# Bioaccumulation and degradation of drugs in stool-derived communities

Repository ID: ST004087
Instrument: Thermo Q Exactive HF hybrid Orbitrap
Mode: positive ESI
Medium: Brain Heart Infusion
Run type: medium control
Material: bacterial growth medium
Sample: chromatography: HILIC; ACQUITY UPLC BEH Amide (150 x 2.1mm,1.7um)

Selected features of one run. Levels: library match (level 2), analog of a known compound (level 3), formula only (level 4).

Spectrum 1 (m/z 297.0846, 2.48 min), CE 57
# strong, >10%
116.0473 [C6H7NNa+], 160.0370 [C7H7NNaO2+]
# weak, <10%
94.0653, 253.0960 [C13H14N2NaO2+ (loss of CO2)]
Interpretation: Ion formula C14H14N2NaO4+; adduct and structure open. Confidence 0.99.

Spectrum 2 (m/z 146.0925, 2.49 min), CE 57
# strong, >10%
60.0562, 69.0340 [C4H5O+ (loss of CH7N3O)], 86.0605 [C4H8NO+ (loss of CH4N2O)], 87.0445 [C4H7O2+ (*CCCC(=O)O)], 104.0710 [C4H10NO2+ (loss of CH2N2)], 111.0555 [C5H7N2O+ (loss of H2O + NH3)], 128.0820 [C5H10N3O+ (loss of H2O)], 146.0925 [precursor]
# weak, <10%
56.0501, 83.0606 [C4H7N2+ (loss of CH5NO2)], 129.0658 [C5H9N2O2+ (loss of NH3)]
Interpretation: Neutral formula C5H11N3O2 ([M+H]+); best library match 4-guanidinobutanoic acid, SMILES NC(N)=NCCCC(=O)O. Isomers are not excluded.

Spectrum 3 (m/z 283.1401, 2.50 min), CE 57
# strong, >10%
138.0550 [C7H8NO2+]
# weak, <10%
94.0655 [C6H8N+], 96.0447, 110.0604 [C6H8NO+], 146.0923, 150.0776, 151.0818
Interpretation: C12H19N4O4+ fits the precursor and fragments; [M+H]+ of C12H18N4O4. Structure not assigned.

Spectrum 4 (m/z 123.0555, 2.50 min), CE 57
# strong, >10%
80.0499 [C5H6N+ (loss of HNCO)], 81.0452 [C4H5N2+ (loss of C2H2O)], 95.0608 [C5H7N2+ (loss of CO)], 123.0556 [precursor]
# weak, <10%
54.0345 [C3H4N+ (loss of C3H3NO)], 68.0500 [C4H6N+ (loss of C2HNO)], 96.0447 [C5H6NO+ (loss of HCN)], 99.0558, 106.0292
Interpretation: Ion formula C6H7N2O+; adduct and structure open. Confidence 1.00.

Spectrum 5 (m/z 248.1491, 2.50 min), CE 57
# strong, >10%
85.0288 [C4H5O2+], 248.1493 [precursor]
# weak, <10%
57.0340, 58.0658, 60.0814 [C3H10N+], 87.0445, 103.0391 [C4H7O3+], 144.1023 [C7H14NO2+], 189.0761 [C8H13O5+ (loss of C3H9N)]
Interpretation: Lipid CAR 4:0;O (C11H21NO5, [M+H]+), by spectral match.

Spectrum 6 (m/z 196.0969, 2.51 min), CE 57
# strong, >10%
55.0548 [C4H7+], 67.0547 [C5H7+], 70.0656 [C4H8N+], 79.0183 [C5H3O+], 81.0339 [C5H5O+], 81.0704 [C6H9+], 84.0449 [C4H6NO+], 95.0858 [C7H11+], 97.0288 [C5H5O2+ (loss of C5H9NO)], 125.0235 [C6H5O3+ (loss of C4H9N)], 138.0551 [C7H8NO2+ (loss of C3H6O)], 196.0955 [precursor]
# weak, <10%
51.0236 [C4H3+], 53.0391, 55.0184, 56.0499, 69.0341 [C4H5O+], 69.0704 [C5H9+], 79.0546 [C6H7+], 83.0858 [C6H11+], 84.0810 [C5H10N+], 91.0547 [C7H7+], 93.0702 [C7H9+], 105.0704, 119.0857, 137.1079, 149.1326, 178.1591
Interpretation: Ion formula C10H14NO3+; adduct and structure open. Confidence 0.97.
Chance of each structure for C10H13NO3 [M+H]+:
  5-(pyrrolidin-1-ylmethyl)furan-2-carboxylic acid, O=C(O)c1ccc(CN2CCCC2)o1: 20%
  other: 80%

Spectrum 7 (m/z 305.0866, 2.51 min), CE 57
# strong, >10%
129.0547 [C6H9O3+]
# weak, <10%
57.0341 [C3H5O+], 73.0288, 83.0493, 85.0289 [C4H5O2+], 90.9770, 95.0128 [C5H3O2+], 101.0599 [C5H9O2+], 141.0184 [C6H5O4+], 160.0977, 163.8081
Interpretation: Likely formula C12H16O9 ([M+H]+, ion C12H17O9+). Confidence 0.93.
Chance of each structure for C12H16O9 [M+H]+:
  CC1=C(OC2OC(C(=O)O)C(O)C(O)C2O)C(=O)C(C)O1 (in silico): 16%
  other: 84%

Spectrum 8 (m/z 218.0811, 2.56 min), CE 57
# strong, >10%
218.0812 [precursor]
# weak, <10%
53.0392 [C4H5+], 65.0391 [C5H5+], 66.0469, 67.0422, 69.0339 [C4H5O+], 79.0183 [C5H3O+], 81.0337 [C5H5O+], 91.0546 [C7H7+], 92.0498 [C6H6N+], 93.0577 [C6H7N+•], 94.0653 [C6H8N+], 95.0497 [C6H7O+], 97.0286 [C5H5O2+], 103.0545 [C8H7+], 106.0653 [C7H8N+], 107.0732 [C7H9N+•], 115.0544 [C9H7+], 125.0235 [C6H5O3+ (loss of C6H7N)], 125.0467 [C6H7NO2+•], 130.0654 [C9H8N+ (loss of C3H4O3)], 131.0727 [C9H9N+•], 132.0808 [C9H10N+ (loss of C3H2O3)], 144.0808 [C10H10N+ (loss of C2H2O3)], 146.0961 [C10H12N+ (loss of C2O3)], 172.0760 [C11H10NO+ (loss of CH2O2)], 173.0837, 174.0914 [C11H12NO+ (loss of CO2)]
Interpretation: Likely formula C12H11NO3 ([M+H]+, ion C12H12NO3+). Confidence 0.71.

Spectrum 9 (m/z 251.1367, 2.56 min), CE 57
# strong, >10%
98.9845, 251.1367 [precursor]
# weak, <10%
51.0235, 53.0392, 56.0500, 59.0497 [C3H7O+], 92.0478 [C4H7NNa+], 95.0495 [C6H7O+], 105.0450, 114.0911 [C6H12NO+], 116.9950, 117.0913 [C6H13O2+], 152.0624, 153.0703, 174.9920, 175.0148, 192.0630 [C8H11NNaO3+ (loss of C3H9N)]
Interpretation: Ion formula C11H20N2NaO3+; adduct and structure open. Another ion of the same compound would help confirm this. Confidence 0.97.

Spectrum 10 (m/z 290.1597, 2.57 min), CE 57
# strong, >10%
60.0813 [C3H10N+], 85.0288 [C4H5O2+], 101.0600 [C5H9O2+], 111.0444 [C6H7O2+], 231.0865, 290.1597 [precursor]
# weak, <10%
55.0548 [C4H7+], 57.0341 [C3H5O+], 58.0657 [C3H8N+], 59.0498 [C3H7O+], 83.0496 [C5H7O+], 84.0812 [C5H10N+], 103.0393, 129.0549 [C6H9O3+], 144.1013, 147.0653, 213.0755
Interpretation: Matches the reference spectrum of CAR 6:1;O2: C13H23NO6, ion [M+H]+. The places of the oxygens and of any double bond are not determined.

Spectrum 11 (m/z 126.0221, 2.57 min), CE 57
# strong, >10%
108.0117 [C2H6NO2S+ (loss of H2O)], 126.0221 [precursor]
# weak, <10%
62.0892, 98.0602, 108.9961, 110.9753
Interpretation: Ion formula C2H8NO3S+; adduct and structure open. Confidence 1.00.
Chance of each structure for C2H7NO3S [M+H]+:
  Taurine, NCCS(=O)(=O)O: 18%
  other: 82%

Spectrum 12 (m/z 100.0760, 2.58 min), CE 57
# strong, >10%
55.0549 [C4H7+ (loss of CH3NO)], 69.0340 [C4H5O+ (loss of CH5N)], 82.0656 [C5H8N+ (loss of H2O)], 83.0860, 100.0760 [precursor]
# weak, <10%
56.0500, 58.0293 [C2H4NO+ (loss of C3H6)], 67.0422, 72.0813 [C4H10N+ (loss of CO)]
Interpretation: Likely formula C5H9NO ([M+H]+, ion C5H10NO+). Confidence 0.97.

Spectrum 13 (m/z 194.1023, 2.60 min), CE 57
# strong, >10%
56.0501 [C3H6N+], 74.0605 [C3H8NO+], 86.0605 [C4H8NO+], 98.0603 [C5H8NO+ (loss of C2H8O4)], 158.0813 [C7H12NO3+ (loss of 2 H2O)], 176.0918 [C7H14NO4+ (loss of H2O)], 194.1022 [precursor]
# weak, <10%
58.0657 [C3H8N+], 61.0290, 62.0604 [C2H8NO+], 67.0547 [C5H7+], 69.0339, 70.0293, 70.0656 [C4H8N+], 72.0448 [C3H6NO+], 79.0546 [C6H7+], 80.0500, 81.0701, 84.0448, 93.0698, 97.0288, 107.0489, 112.0760 [C6H10NO+ (loss of CH6O4)], 114.0552, 116.0709 [C5H10NO2+ (loss of C2H6O3)], 128.0707, 135.0440, 140.0707 [C7H10NO2+ (loss of 3 H2O)]
Interpretation: Likely formula C7H15NO5 ([M+H]+, ion C7H16NO5+). Class: Organooxygen compounds. Confidence 0.97.
Chance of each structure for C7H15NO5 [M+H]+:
  5-(ethylamino)oxane-2,3,4,6-tetrol, CCNC1C(O)OC(O)C(O)C1O: 5%
  2-(ethylaminooxy)-3,4,5-trihydroxypentanal, CCNOC(C=O)C(O)C(O)CO: 4%
  N-Methylglucosamine, CNC(C=O)C(O)C(O)C(O)CO: 3%
  other: 88%

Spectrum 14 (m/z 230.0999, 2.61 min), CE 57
# strong, >10%
70.0656 [C4H8N+], 71.0691, 140.0682 [C5H11NNaO2+ (loss of C3H6O3)], 212.0896 [C8H15NNaO4+ (loss of H2O)], 230.1000 [precursor]
# weak, <10%
54.9642, 58.0656 [C3H8N+], 59.0691, 60.0812 [C3H10N+], 95.0496 [C6H7O+], 97.0844, 105.0449, 113.0210 [C3H6NaO3+], 142.0863 [C7H12NO2+ (loss of CH5NaO3)], 143.0899
Interpretation: Ion formula C8H17NNaO5+; adduct and structure open. Another ion of the same compound would help confirm this. Confidence 0.98.

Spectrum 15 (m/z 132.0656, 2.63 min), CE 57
# strong, >10%
60.0450 [C2H6NO+ (loss of C3H4O2)], 72.0450 [C3H6NO+ (loss of C2H4O2)], 85.0290 [C4H5O2+ (loss of CH5NO)], 114.0550 [C5H8NO2+ (loss of H2O)], 132.0660 [precursor]
# weak, <10%
56.0501 [C3H6N+ (loss of C2H4O3)], 58.0292, 58.0657 [C3H8N+ (loss of C2H2O3)], 69.0340 [C4H5O+ (loss of CH5NO2)], 73.0291 [C3H5O2+ (loss of C2H5NO)], 84.0451 [C4H6NO+ (loss of CH4O2)], 86.0605 [C4H8NO+ (loss of CH2O2)], 86.0969, 87.0442, 90.0555, 95.8742, 117.0193
Interpretation: Ion formula C5H10NO3+; adduct and structure open. Confidence 1.00.

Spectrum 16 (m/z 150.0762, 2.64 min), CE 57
# strong, >10%
72.0449 [C3H6NO+ (loss of C2H6O3)], 114.0553 [C5H8NO2+ (loss of 2 H2O)], 132.0657 [C5H10NO3+ (loss of H2O)], 150.0762 [precursor]
# weak, <10%
56.0501 [C3H6N+ (loss of C2H6O4)], 60.0450 [C2H6NO+ (loss of C3H6O3)], 66.0423, 84.0447 [C4H6NO+ (loss of CH6O3)], 85.0290 [C4H5O2+ (loss of CH7NO2)], 86.0604 [C4H8NO+ (loss of CH2O2 + H2O)], 96.0443 [C5H6NO+ (loss of 3 H2O)], 106.0372, 122.0320
Interpretation: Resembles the [M+H]+ spectrum of Glucosamine (NC1C(O)OC(CO)C(O)C1O, m/z 180.0866); the precursor differs by -CH2O. Likely C5H11NO4, observed as [M+H]+. Treat the relationship as a lead only.

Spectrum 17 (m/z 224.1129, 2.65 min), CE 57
# strong, >10%
56.0501, 74.0606 [C3H8NO+], 86.0605 [C4H8NO+], 188.0918 [C8H14NO4+ (loss of 2 H2O)], 206.1024 [C8H16NO5+ (loss of H2O)], 224.1130 [precursor]
# weak, <10%
58.0653, 62.0606 [C2H8NO+], 69.0341 [C4H5O+], 70.0651, 72.0450 [C3H6NO+], 85.0285 [C4H5O2+], 97.0288 [C5H5O2+], 98.0604 [C5H8NO+], 100.0757 [C5H10NO+], 103.0389 [C4H7O3+], 112.0392, 116.0702 [C5H10NO2+], 126.0551 [C6H8NO2+ (loss of C2H10O4)], 127.0389 [C6H7O3+ (loss of C2H11NO3)], 128.0709 [C6H10NO2+ (loss of C2H8O4)], 140.0702 [C7H10NO2+ (loss of CH8O4)], 144.0650 [C6H10NO3+ (loss of C2H8O3)], 158.0815 [C7H12NO3+ (loss of CH6O3)], 170.0808 [C8H12NO3+ (loss of 3 H2O)]
Interpretation: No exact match. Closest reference: a known compound, CC(NC(C=O)C(O)C(O)C(O)CO)C(O)O ([M+H]+ 254.1234), shifted by -30.0106 (-CH2O). Formula C8H17NO6, [M+H]+. The formula is firmer than the structure.

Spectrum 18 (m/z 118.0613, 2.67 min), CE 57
# strong, >10%
55.0297 [C2H3N2+ (loss of CH5NO2)], 58.0657, 59.0735, 72.0561, 73.0402 [C2H5N2O+ (loss of CH3NO)], 76.0398 [C2H6NO2+ (loss of CH2N2)], 95.0496, 101.0349 [C3H5N2O2+ (loss of NH3)], 118.0610 [precursor]
# weak, <10%
51.0235, 53.0392, 72.0813, 100.0510, 100.1124, 105.0448
Interpretation: Ion formula C3H8N3O2+; adduct and structure open. Class: Carboxylic acids and derivatives. May be an in-source fragment. Confidence 1.00.

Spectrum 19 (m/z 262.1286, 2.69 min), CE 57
# strong, >10%
58.0657, 60.0813 [C3H10N+], 85.0288 [C4H5O2+], 262.1285 [precursor]
# weak, <10%
57.0340 [C3H5O+], 59.0735, 84.0811, 103.0392 [C4H7O3+], 144.1020 [C7H14NO2+], 203.0545, 218.1388
Interpretation: [M+H]+ of CAR 4:1;O2, C11H19NO6; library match, given at the level the spectrum supports.

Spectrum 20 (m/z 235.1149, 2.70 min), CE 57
# strong, >10%
72.0563, 101.0603, 118.0614 [C3H8N3O2+]
# weak, <10%
59.0500, 60.0623, 76.0401 [C2H6NO2+], 101.0350 [C3H5N2O2+], 216.2697
Interpretation: Ion formula C6H15N6O4+; adduct and structure open. Confidence 0.99.

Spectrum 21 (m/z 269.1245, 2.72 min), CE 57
# strong, >10%
72.0449 [C3H6NO+], 83.0608 [C4H7N2+ (*Cc1cnc[nH]1)], 93.0451 [C5H5N2+], 110.0715 [C5H8N3+ histidine immonium], 156.0768 [C6H10N3O2+ (*NC(Cc1cnc[nH]1)C(=O)O)], 269.1244 [precursor]
# weak, <10%
55.0184 [C3H3O+], 56.0501 [C3H6N+], 81.0452 [C4H5N2+ (*Cc1cnc[nH]1)], 82.0530, 95.0608 [C5H7N2+], 114.0552 [C5H8NO2+ (*C(=O)CCNC(C)=O)], 164.0815 [C8H10N3O+], 223.1190 [C10H15N4O2+ (loss of CH2O2)], 251.1139 [C11H15N4O3+ (loss of H2O)]
Interpretation: [M+H]+ of N-Acetyl-L-carnosine (C11H16N4O4); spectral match. CC(=O)NCCC(=O)NC(Cc1cnc[nH]1)C(=O)O

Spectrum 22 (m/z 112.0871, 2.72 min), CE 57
# strong, >10%
68.0500 [C4H6N+ (loss of CH4N2)], 95.0607 [C5H7N2+ (loss of NH3)], 112.0872 [precursor]
# weak, <10%
83.0607 [C4H7N2+ (loss of CH3N)]
Interpretation: [M+H]+ of Histamine (C5H9N3); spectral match. NCCc1c[nH]cn1
